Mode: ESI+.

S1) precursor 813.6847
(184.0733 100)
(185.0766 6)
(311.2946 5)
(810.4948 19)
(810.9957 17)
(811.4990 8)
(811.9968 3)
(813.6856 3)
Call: Fragments are those of a sphingomyelin. Mass fits SM 42:2;O2, C47H93N2O6P, as [M+H]+. Eluted at 8.6 min.
Peak formulas, by exact mass: m/z 184.0733 C5H15NO4P+; m/z 311.2946 C20H39O2+; m/z 813.6856 precursor

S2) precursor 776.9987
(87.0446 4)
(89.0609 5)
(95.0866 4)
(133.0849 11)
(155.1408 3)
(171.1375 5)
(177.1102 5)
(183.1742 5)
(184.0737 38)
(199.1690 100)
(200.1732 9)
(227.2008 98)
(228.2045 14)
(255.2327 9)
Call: Unknown. Eluted at 9.1 min.

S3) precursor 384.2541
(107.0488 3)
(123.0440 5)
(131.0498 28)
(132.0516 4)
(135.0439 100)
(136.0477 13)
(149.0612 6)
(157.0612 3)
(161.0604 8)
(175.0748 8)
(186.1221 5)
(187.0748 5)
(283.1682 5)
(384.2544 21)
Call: Level 2: guineensine | C24H33NO3 | [M+H]+ | C(NC(=O)C=CC=CCCCCCCC=Cc1ccc2c(c1)OCO2)C(C)C The spectrum does not place double bonds or branches. Eluted at 8.0 min.
Peak formulas, by exact mass: m/z 107.0488 C7H7O+; m/z 123.0440 C7H7O2+; m/z 131.0498 C9H7O+; m/z 135.0439 C8H7O2+; m/z 161.0604 C10H9O2+; m/z 175.0748 C11H11O2+; m/z 187.0748 C12H11O2+; m/z 384.2544 precursor

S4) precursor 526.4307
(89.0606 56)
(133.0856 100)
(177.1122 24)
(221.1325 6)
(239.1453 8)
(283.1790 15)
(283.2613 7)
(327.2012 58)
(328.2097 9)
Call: Ion C27H60NO8+, likely [M+NH4]+ of C27H56O8; structure open. Eluted at 8.1 min.
Peak formulas, by exact mass: m/z 327.2012 C14H31O8+
Possible structures for C27H56O8 [M+NH4]+ (probability): CCCCCCCCCCCCCOCCOCCOCCOCCOCCOCCOCCO 19%; CCCCCCCCCCCC(C)OCCOCCOCCOCCOCCOCCOCCO (in silico) 10%; none of these 71%

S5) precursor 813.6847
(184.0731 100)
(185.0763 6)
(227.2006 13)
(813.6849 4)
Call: sphingomyelin; SM 42:2;O2; C47H93N2O6P; [M+H]+. Eluted at 9.5 min.
Peak formulas, by exact mass: m/z 184.0731 C5H15NO4P+; m/z 227.2006 C14H27O2+; m/z 813.6849 precursor

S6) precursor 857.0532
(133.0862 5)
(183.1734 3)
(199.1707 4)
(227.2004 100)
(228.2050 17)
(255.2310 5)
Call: No confident match or formula. Eluted at 9.5 min.

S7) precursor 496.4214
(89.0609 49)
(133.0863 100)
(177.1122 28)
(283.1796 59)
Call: Ion C26H58NO7+, likely [M+NH4]+ of C26H54O7; structure open. Eluted at 8.5 min.
Possible structures for C26H54O7 [M+NH4]+ (probability): 3,6,9,12,15,18-Hexaoxadotriacontan-1-ol, CCCCCCCCCCCCCCOCCOCCOCCOCCOCCOCCO 30%; CCCCCCCCCCCCC(C)OCCOCCOCCOCCOCCOCCO (in silico) 7%; none of these 63%

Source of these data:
Source given for the study: food metagenome
Mass spectrometer: maXis
Study design: Untargeted LC-MS/MS foodomics survey of many different foods (plants, meats, fish, teas, nuts) extracted with ethanol. Each sample is a different food item, so the design is a catalogue of food types rather than an intervention.
Sample: setting: food; food type: Beef_sliced_prepackaged_or_deli_luncheon_meat; material: roast beef; method: C18 RP-UHPLC, positive mode, Bruker maXis Impact; extract: ethanol
Data set: GFOP - Food subset - Ion Identity Networking
